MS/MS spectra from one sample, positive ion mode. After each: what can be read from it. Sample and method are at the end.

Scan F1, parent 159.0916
55.9352:34 113.9639:47 117.0574:34 128.9510:31 130.0652:132[C9H8N+ (loss of CH3N)] 131.9741:29 132.0808:651[C9H10N+ (loss of HCN)] 133.0843:31 142.0651:77[C10H8N+ (loss of NH3)] 159.0917:999[C10H11N2+ (precursor)]
Result: Composition C10H11N2+; not identified further. It comes off at 0.8 min.

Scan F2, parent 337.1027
70.0658:70[C4H8N+] 72.0814:57[C4H10N+] 84.0814:212[C5H10N+] 86.0969:52[C5H12N+] 130.0863:99[C6H12NO2+] 245.0916:233[C13H13N2O3+ (loss of C2H4O4)] 291.0974:539[C14H15N2O5+ (loss of CH2O2)] 292.1005:47 319.1280:85 337.1028:999[C15H17N2O7+ (precursor)]
Result: Ion formula probably C15H17N2O7+. It comes off at 0.5 min.

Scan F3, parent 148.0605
84.0450:999[C4H6NO+ (loss of CH2O2 + H2O)] 84.0813:141 102.0553:286[C4H8NO2+ (loss of CH2O2)] 119.0493:45 130.0499:225[C5H8NO3+ (loss of H2O)] 130.0864:50 148.0605:63[C5H10NO4+ (precursor)]
Result: Level 3: C5H9NO4 | [M+H]+ | glutamic acid or isomer | NC(CCC(=O)O)C(=O)O. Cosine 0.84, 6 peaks. It comes off at 0.5 min.

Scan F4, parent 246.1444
72.0814:297[C4H10N+] 86.0969:454[C5H12N+] 87.0559:510[C3H7N2O+] 116.0706:269[C5H10NO2+] 132.1019:255[C6H14NO2+] 141.1022:603[C7H13N2O+] 166.0861:999[C9H12NO2+ (loss of CH8N2O2)] 187.1079:530[C8H15N2O3+ (loss of C2H5NO)] 212.0917:770 229.1180:313[C10H17N2O4+ (loss of NH3)]
Result: C10H20N3O4+; most likely C10H19N3O4 as [M+H]+. No structure assigned. Class: Carboxylic acids and derivatives. It comes off at 0.6 min.
Structure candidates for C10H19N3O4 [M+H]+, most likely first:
- Asparaginyl-Isoleucine, CCC(C)C(NC(=O)C(N)CC(N)=O)C(=O)O, p=0.11
- Asn-Leu, CC(C)CC(NC(=O)C(N)CC(N)=O)C(=O)O, p=0.05
- none of these, p=0.84

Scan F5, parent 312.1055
55.0550:113[C4H7+] 70.0658:148[C4H8N+] 84.0813:205[C5H10N+] 101.0602:127[C5H9O2+] 136.0761:109[C8H10NO+] 182.0807:88[C9H12NO3+] 194.0793:90[C8H13NNaO3+] 212.0898:884[C8H15NNaO4+] 294.0948:132[C12H17NNaO6+ (loss of H2O)] 312.1039:999[C12H19NNaO7+ (precursor)]
Result: C12H19NNaO7+; most likely C12H19NO7 as [M+Na]+. No structure assigned. Class: Carboxylic acids and derivatives. It comes off at 0.5 min.
Structure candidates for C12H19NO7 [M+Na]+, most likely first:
- O=C(O)CCCCCC(NC(=O)CCC(=O)O)C(=O)O (in silico), p=0.15
- none of these, p=0.85

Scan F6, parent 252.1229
55.0550:288[C4H7+] 59.0499:55[C3H7O+] 72.0815:59[C4H10N+] 83.0497:145[C5H7O+] 84.0813:67[C5H10N+] 101.0601:477[C5H9O2+] 136.0618:66 152.0705:768[C8H10NO2+] 166.0860:89[C9H12NO2+ (loss of C4H6O2)] 252.1224:999[C13H18NO4+ (precursor)]
Result: Composition C13H18NO4+; not identified further. It comes off at 0.5 min.

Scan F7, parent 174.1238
57.0455:178[C2H5N2+] 70.0658:54[C4H8N+] 71.0610:207[C3H7N2+] 86.0606:38[C4H8NO+ (loss of C3H8N2O)] 87.0446:268[C4H7O2+ (loss of C3H9N3)] 88.0874:31[C3H10N3+ (loss of C4H6O2)] 104.0710:155[C4H10NO2+ (loss of C3H6N2)] 125.0711:36[C6H9N2O+ (loss of CH7NO)] 143.0815:70[C6H11N2O2+ (loss of CH5N)] 174.1237:999[C7H16N3O2+ (precursor)]
Result: C7H16N3O2+; most likely C7H15N3O2 as [M+H]+. No structure assigned. Class: Carboxylic acids and derivatives. It comes off at 0.4 min.
Structure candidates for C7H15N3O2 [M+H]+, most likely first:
- CN=C(NC)NCCCC(=O)O (in silico), p=0.21
- none of these, p=0.79

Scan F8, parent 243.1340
83.0610:108[C4H7N2+] 84.0449:668[C4H6NO+] 86.0970:999[C5H12N+] 129.0660:81[C5H9N2O2+] 132.1020:654[C6H14NO2+] 141.0659:52[C6H9N2O2+] 197.1284:506[C10H17N2O2+ (loss of CH2O2)] 243.1370:99[C11H19N2O4+ (precursor)]
Result: Composition C11H19N2O4+; not identified further. It comes off at 0.6 min.

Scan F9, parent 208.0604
56.9656:51 93.0705:40[C7H9+] 109.0645:44[C7H9O+ (loss of C3HNO3)] 149.0598:82[C9H9O2+ (loss of CHNO2)] 162.0550:999[C9H8NO2+ (loss of CH2O2)] 163.0585:61 203.9379:48 208.0613:187[C10H10NO4+ (precursor)]
Result: C10H10NO4+; most likely C10H9NO4 as [M+H]+. No structure assigned. It comes off at 1.4 min.

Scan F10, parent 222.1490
55.0551:70[C4H7+] 83.0497:33[C5H7O+] 101.0601:129[C5H9O2+] 122.0966:530[C8H12N+] 222.1487:999[C13H20NO2+ (precursor)]
Result: Composition C13H20NO2+; not identified further. It comes off at 1.2 min.
Structure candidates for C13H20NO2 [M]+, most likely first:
- Cc1cc(C)[n+](CCCCC(=O)O)c(C)c1 (in silico), p=0.14
- none of these, p=0.86

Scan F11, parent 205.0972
118.0655:89[C8H8N+ (loss of C3H5NO2)] 132.0808:56[C9H10N+ (loss of C2H3NO2)] 144.0807:121[C10H10N+ (loss of CH3NO2)] 146.0600:820[C9H8NO+ (loss of C2H5NO)] 159.0918:88[C10H11N2+ (loss of CH2O2)] 170.0598:44[C11H8NO+ (loss of H2O + NH3)] 188.0706:999[C11H10NO2+ (loss of NH3)] 189.0741:46
Result: [M+H]+ of Tryptophan (C11H12N2O2); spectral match. NC(Cc1c[nH]c2ccccc12)C(=O)O Alternative with the same formula: O=C(O)CNCc1c[nH]c2ccccc12. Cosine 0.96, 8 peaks. It comes off at 0.8 min.

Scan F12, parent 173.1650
57.0706:56[C4H9+] 72.0814:460[C4H10N+] 85.0653:86[C5H9O+ (loss of C4H12N2)] 99.0445:43 114.0915:135[C6H12NO+ (loss of C3H9N)] 156.1383:999[C9H18NO+ (loss of NH3)] 157.1418:51 173.1647:253[C9H21N2O+ (precursor)]
Result: C9H21N2O+; most likely C9H20N2O as [M+H]+. No structure assigned. It comes off at 0.6 min.

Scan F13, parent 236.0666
146.0711:48[C8H8N3+ (loss of C2H2O4)] 178.0610:202[C8H8N3O2+ (loss of C2H2O2)] 190.0611:261[C9H8N3O2+ (loss of CH2O2)] 218.0560:999[C10H8N3O3+ (loss of H2O)] 219.0590:52 236.0675:168[C10H10N3O4+ (precursor)]
Result: C10H10N3O4+; most likely C10H9N3O4 as [M+H]+. No structure assigned. It comes off at 0.5 min.

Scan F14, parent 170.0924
100.0761:879[C5H10NO+ (loss of C2H2N2O)] 110.0967:45 125.0709:42[C6H9N2O+ (loss of CH3NO)] 128.0708:45[C6H10NO2+ (loss of CH2N2)] 142.0975:334[C6H12N3O+ (loss of CO)] 152.0706:44 170.0925:999[C7H12N3O2+ (precursor)]
Result: C7H12N3O2+; most likely C7H11N3O2 as [M+H]+. No structure assigned. It comes off at 0.4 min.
Structure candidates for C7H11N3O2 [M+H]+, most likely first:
- 5-ethyl-2-imino-5-methyl-1,3-diazinane-4,6-dione, CCC1(C)C(=O)NC(=N)NC1=O, p=0.25
- none of these, p=0.75

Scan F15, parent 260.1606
83.0610:484[C4H7N2+] 84.0449:585[C4H6NO+] 84.0813:317[C5H10N+] 86.0970:695[C5H12N+] 132.1020:457[C6H14NO2+] 147.1131:198[C6H15N2O2+] 179.0941:184[C10H13NO2+•] 197.1287:654[C10H17N2O2+ (loss of CH5NO2)] 242.1500:999[C11H20N3O3+ (loss of H2O)] 243.1338:364[C11H19N2O4+ (loss of NH3)]
Result: C11H22N3O4+; most likely C11H21N3O4 as [M+H]+. No structure assigned. Class: Carboxylic acids and derivatives. It comes off at 0.6 min.
Structure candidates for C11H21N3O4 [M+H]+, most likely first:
- Gln-Ile, CCC(C)C(NC(=O)C(N)CCC(N)=O)C(=O)O, p=0.10
- Gln-Leu, CC(C)CC(NC(=O)C(N)CCC(N)=O)C(=O)O, p=0.06
- none of these, p=0.84

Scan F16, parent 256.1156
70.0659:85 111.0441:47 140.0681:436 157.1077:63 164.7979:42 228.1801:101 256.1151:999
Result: No annotation. It comes off at 0.8 min.

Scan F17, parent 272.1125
60.0452:251[C2H6NO+] 70.0658:260[C4H8N+] 81.0704:197[C6H9+] 91.0547:643[C7H7+] 100.0398:376[C4H6NO2+] 119.0493:181[C8H7O+] 137.0598:192[C8H9O2+] 154.0862:410[C8H12NO2+] 226.0825:169 272.1134:999[C12H18NO6+ (precursor)]
Result: Ion formula probably C12H18NO6+. It comes off at 0.5 min.

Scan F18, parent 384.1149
84.0812:57 136.0617:88[C5H6N5+ protonated adenine] 162.0772:97 192.0518:61[C7H6N5O2+] 206.0671:56 234.0616:83 252.0726:999[C9H10N5O4+ (*n1cnc2c(NC(CC(=O)O)C(=O)O)ncnc21)] 253.0754:45 384.1151:142[C14H18N5O8+ (precursor)]
Result: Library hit: S-N6-succinyladenosine; C14H17N5O8; [M+H]+; O=C(O)CC(Nc1ncnc2c1ncn2C1OC(CO)C(O)C1O)C(=O)O. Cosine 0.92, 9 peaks. It comes off at 0.6 min.

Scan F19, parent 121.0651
53.0393:28[C4H5+ (loss of C4H4O)] 84.9604:29 91.0547:245[C7H7+ (loss of CH2O)] 93.0703:422[C7H9+ (loss of CO)] 95.0495:170[C6H7O+ (loss of C2H2)] 97.0080:233 99.0036:26 103.0546:294[C8H7+ (loss of H2O)] 116.9664:73 121.0650:999[C8H9O+ (precursor)]
Result: Composition C8H9O+; not identified further. It comes off at 1.1 min.

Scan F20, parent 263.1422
56.0503:405[C3H6N+] 61.0115:147[C2H5S+] 74.0606:52[C3H8NO+] 86.0969:73[C5H12N+] 104.0533:999[C4H10NS+] 132.1018:66[C6H14NO2+] 215.1395:54[C10H19N2O3+ (loss of CH4S)] 263.1417:64[C11H23N2O3S+ (precursor)]
Result: C11H23N2O3S+; most likely C11H22N2O3S as [M+H]+. No structure assigned. Class: Carboxylic acids and derivatives. It comes off at 1.7 min.
Structure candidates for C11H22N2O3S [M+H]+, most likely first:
- methionylisoleucine, CCC(C)C(NC(=O)C(N)CCSC)C(=O)O, p=0.30
- Met-Leu, CSCCC(N)C(=O)NC(CC(C)C)C(=O)O, p=0.17
- none of these, p=0.53

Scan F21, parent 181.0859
79.0548:176[C6H7+] 93.0702:256[C7H9+ (loss of C3H4O3)] 107.0859:655[C8H11+ (loss of C2H2O3)] 111.0807:114[C7H11O+ (loss of C3H2O2)] 120.0810:297 121.0649:406[C8H9O+ (loss of C2H4O2)] 135.0805:999[C9H11O+ (loss of CH2O2)] 153.0908:212[C9H13O2+ (loss of CO)] 163.0757:182[C10H11O2+ (loss of H2O)] 181.0855:500[C10H13O3+ (precursor)]
Result: Ion C10H13O3+; neutral C10H12O3, RDBE 5; structure open. It comes off at 1.3 min.

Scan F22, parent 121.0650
79.0550:32[C6H7+ (loss of C2H2O)] 91.0547:153[C7H7+ (loss of CH2O)] 93.0704:170[C7H9+ (loss of CO)] 95.0495:114[C6H7O+ (loss of C2H2)] 97.0080:157 103.0546:286[C8H7+ (loss of H2O)] 104.0580:37 105.0702:80 116.9663:42 121.0650:999[C8H9O+ (precursor)]
Result: Composition C8H9O+; not identified further. It comes off at 0.6 min.

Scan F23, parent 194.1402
58.0660:65[C3H8N+] 135.0441:213 135.0917:999[C8H11N2+ (loss of CH5N3)] 166.0724:61 194.1399:222[C9H16N5+ (precursor)]
Result: C9H16N5+; most likely C9H15N5 as [M+H]+. No structure assigned. It comes off at 0.6 min.

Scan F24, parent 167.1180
96.0448:31[C5H6NO+ (loss of C4H9N)] 109.0764:52[C6H9N2+ (loss of C3H6O)] 121.0650:29[C8H9O+ (loss of CH6N2)] 122.0966:59[C8H12N+ (loss of CH3NO)] 123.0919:384[C7H11N2+ (loss of C2H4O)] 138.0547:48 140.0340:35 156.0361:52 159.0715:29 167.1175:999[C9H15N2O+ (precursor)]
Result: Composition C9H15N2O+; not identified further. It comes off at 0.4 min.

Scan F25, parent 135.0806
55.9351:35 79.0549:149[C6H7+ (loss of C3H4O)] 91.0548:150[C7H7+ (loss of C2H4O)] 105.0702:72[C8H9+ (loss of CH2O)] 107.0494:67[C7H7O+ (loss of C2H4)] 107.0859:212[C8H11+ (loss of CO)] 109.0650:69[C7H9O+ (loss of C2H2)] 115.0543:48 117.0703:60[C9H9+ (loss of H2O)] 135.0805:999[C9H11O+ (precursor)]
Result: Composition C9H11O+; not identified further. It comes off at 1.1 min.

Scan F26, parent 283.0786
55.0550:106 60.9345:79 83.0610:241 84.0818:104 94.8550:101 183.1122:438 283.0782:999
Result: Unassigned. It comes off at 0.9 min.

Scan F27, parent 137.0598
55.9352:131 56.9656:248 79.0548:241[C6H7+ (loss of C2H2O2)] 81.0705:701[C6H9+ (loss of C2O2)] 91.0547:844[C7H7+ (loss of CH2O2)] 95.0497:139[C6H7O+ (loss of C2H2O)] 109.0651:731[C7H9O+ (loss of CO)] 119.0496:303[C8H7O+ (loss of H2O)] 128.9510:170 137.0598:999[C8H9O2+ (precursor)]
Result: Composition C8H9O2+; not identified further. It comes off at 0.6 min.

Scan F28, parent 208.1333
55.0550:165[C4H7+] 83.0498:92[C5H7O+] 87.0447:38[C4H7O2+] 101.0601:320[C5H9O2+] 108.0812:796[C7H10N+] 123.0921:34 149.1074:198 164.0703:39[C9H10NO2+ (loss of C3H8)] 208.1334:999[C12H18NO2+ (precursor)]
Result: Composition C12H18NO2+; not identified further. It comes off at 0.5 min.

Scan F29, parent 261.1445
84.0449:706[C4H6NO+] 84.0814:273[C5H10N+] 86.0970:999[C5H12N+] 99.0447:297[C5H7O2+] 132.1019:940[C6H14NO2+] 164.0710:203[C9H10NO2+ (loss of C2H11NO3)] 197.1287:820[C10H17N2O2+ (loss of CH2O2 + H2O)] 233.0921:259 242.1497:246 243.1335:600[C11H19N2O4+ (loss of H2O)]
Result: C11H21N2O5+; most likely C11H20N2O5 as [M+H]+. No structure assigned. It comes off at 0.6 min.
Structure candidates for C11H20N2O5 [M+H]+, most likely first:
- Glu-Leu, CC(C)CC(NC(=O)C(N)CCC(=O)O)C(=O)O, p=0.19
- glutamylisoleucine, CCC(C)C(NC(=O)C(N)CCC(=O)O)C(=O)O, p=0.10
- none of these, p=0.71

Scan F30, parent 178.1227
56.9658:61 58.0659:197[C3H8N+] 88.0219:79 91.0549:182[C7H7+ (loss of C4H9NO)] 119.0492:558[C8H7O+ (loss of C3H9N)] 172.9529:83 178.1226:999[C11H16NO+ (precursor)]
Result: Composition C11H16NO+; not identified further. It comes off at 1.5 min.
Structure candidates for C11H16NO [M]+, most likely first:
- (3-formylphenyl)methyl-trimethylazanium, C[N+](C)(C)Cc1cccc(C=O)c1, p=0.34
- (2-formylphenyl)methyl-trimethylazanium, C[N+](C)(C)Cc1ccccc1C=O, p=0.27
- trimethyl(phenacyl)azanium, C[N+](C)(C)CC(=O)c1ccccc1, p=0.16
- (4-formylphenyl)methyl-trimethylazanium, C[N+](C)(C)Cc1ccc(C=O)cc1, p=0.04
- none of these, p=0.19

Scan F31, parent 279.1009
56.0503:244[C3H6N+] 84.0449:450[C4H6NO+] 102.0554:77[C4H8NO2+ (*CCC(N)C(=O)O)] 104.0532:815[C4H10NS+] 130.0499:197[C5H8NO3+] 133.0318:722[C5H9O2S+ (*C(CCSC)C(=O)O)] 150.0583:999[C5H12NO2S+] 168.0654:92[C8H10NO3+] 216.0688:95[C9H14NO3S+ (loss of CH5NO2)] 279.1006:124[C10H19N2O5S+ (precursor)]
Result: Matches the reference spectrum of gamma-Glutamylmethionine. Formula C10H18N2O5S, ion [M+H]+, structure CSCCC(N=C(O)CCC(N)C(=O)O)C(=O)O. It comes off at 0.5 min.

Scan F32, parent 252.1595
55.0550:83[C4H7+] 60.0451:119[C2H6NO+] 85.0655:82[C5H9O+] 101.0603:104[C5H9O2+] 120.0809:140[C8H10N+] 122.0966:179[C8H12N+] 152.0708:196[C8H10NO2+] 166.0863:142[C9H12NO2+ (loss of C5H10O)] 206.1536:303[C13H20NO+ (loss of CH2O2)] 252.1597:999[C14H22NO3+ (precursor)]
Result: Composition C14H22NO3+; not identified further. It comes off at 0.8 min.

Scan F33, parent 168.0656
69.0706:999[C5H9+ (loss of C3HNO3)] 70.0659:193[C4H8N+ (loss of C4H2O3)] 95.0496:162[C6H7O+ (loss of C2H3NO2)] 97.0652:136[C6H9O+ (loss of C2HNO2)] 112.0760:267[C6H10NO+ (loss of C2O2)] 121.0650:113 123.0442:216[C7H7O2+ (loss of CH3NO)] 140.0343:739[C6H6NO3+ (loss of C2H4)] 140.0705:982[C7H10NO2+ (loss of CO)] 168.0647:305[C8H10NO3+ (precursor)]
Result: Composition C8H10NO3+; not identified further. It comes off at 0.6 min.

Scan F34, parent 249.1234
137.0596:300[C8H9O2+] 144.0806:400[C10H10N+] 158.0964:707[C11H12N+ (loss of C2H5NO3)] 168.0812:213[C12H10N+ (loss of CH7NO3)] 172.0755:433[C11H10NO+ (loss of C2H7NO2)] 214.0861:502[C13H12NO2+ (loss of H2O + NH3)] 231.1123:242[C13H15N2O2+ (loss of H2O)] 232.0717:240 232.0969:999[C13H14NO3+ (loss of NH3)] 233.0843:172
Result: C13H17N2O3+; most likely C13H16N2O3 as [M+H]+. No structure assigned. It comes off at 1.0 min.
Structure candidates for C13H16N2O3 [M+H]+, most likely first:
- 2-amino-3-[2-(2-hydroxyethyl)-1H-indol-3-yl]propanoic acid, NC(Cc1c(CCO)[nH]c2ccccc12)C(=O)O, p=0.19
- NC(CC12OCCC1Nc1ccccc12)C(=O)O, p=0.03
- NC(CC12CCOC1Nc1ccccc12)C(=O)O, p=0.03
- none of these, p=0.75

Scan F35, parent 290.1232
60.0452:219[C2H6NO+] 81.0705:118[C6H9+] 91.0547:450[C7H7+] 100.0397:267[C4H6NO2+] 101.0237:135[C4H5O3+] 119.0492:119[C8H7O+] 137.0598:117[C8H9O2+] 154.0861:252[C8H12NO2+] 172.0967:121[C8H14NO3+] 272.1128:999[C12H18NO6+ (loss of H2O)]
Result: C12H20NO7+; most likely C12H19NO7 as [M+H]+. No structure assigned. It comes off at 0.5 min.

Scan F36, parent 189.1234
84.0813:48[C5H10N+] 86.0970:999[C5H12N+] 132.1020:567[C6H14NO2+ (loss of C2H3NO)] 143.1178:381[C7H15N2O+ (loss of CH2O2)] 161.0599:44
Result: C8H17N2O3+; most likely C8H16N2O3 as [M+H]+. No structure assigned. Class: Carboxylic acids and derivatives. It comes off at 0.6 min.
Structure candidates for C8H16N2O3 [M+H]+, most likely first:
- Gly-Ile, CCC(C)C(NC(=O)CN)C(=O)O, p=0.15
- Gly-Leu, CC(C)CC(NC(=O)CN)C(=O)O, p=0.12
- none of these, p=0.73

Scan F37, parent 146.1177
72.0815:572[C4H10N+ (loss of C3H6O2)] 84.0814:147[C5H10N+ (loss of C2H6O2)] 86.0970:999[C5H12N+ (loss of C2H4O2)] 91.0548:62 100.1124:72[C6H14N+ (loss of CH2O2)] 112.1122:105 122.0195:278 124.0152:184 129.1388:84 130.0863:59[C6H12NO2+ (loss of CH4)]
Result: Composition C7H16NO2+; not identified further. It comes off at 0.8 min.

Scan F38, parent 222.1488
55.0550:112[C4H7+] 83.0497:62[C5H7O+] 101.0601:183[C5H9O2+] 122.0966:547[C8H12N+] 158.0602:56 163.0615:201 175.0867:135 176.0899:58 204.0768:72 222.1488:999[C13H20NO2+ (precursor)]
Result: Composition C13H20NO2+; not identified further. It comes off at 0.5 min.

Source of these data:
Organism or sample type: Rattus norvegicus
MS platform: Q Exactive
Study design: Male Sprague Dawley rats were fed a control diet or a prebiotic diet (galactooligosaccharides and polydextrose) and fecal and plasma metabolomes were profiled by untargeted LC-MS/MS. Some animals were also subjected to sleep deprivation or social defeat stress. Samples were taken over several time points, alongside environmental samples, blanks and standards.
Treatment: prebiotic diet (GOS and polydextrose)
Method: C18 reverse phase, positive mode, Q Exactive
Time: time point 2
Strain: Sprague Dawley
Latitude and longitude as deposited: 42.06 N, 87.67 W
Extract: methanol-water methanol-water (1:1)
Material: feces
Project: ONR Primary - Stool and Plasma
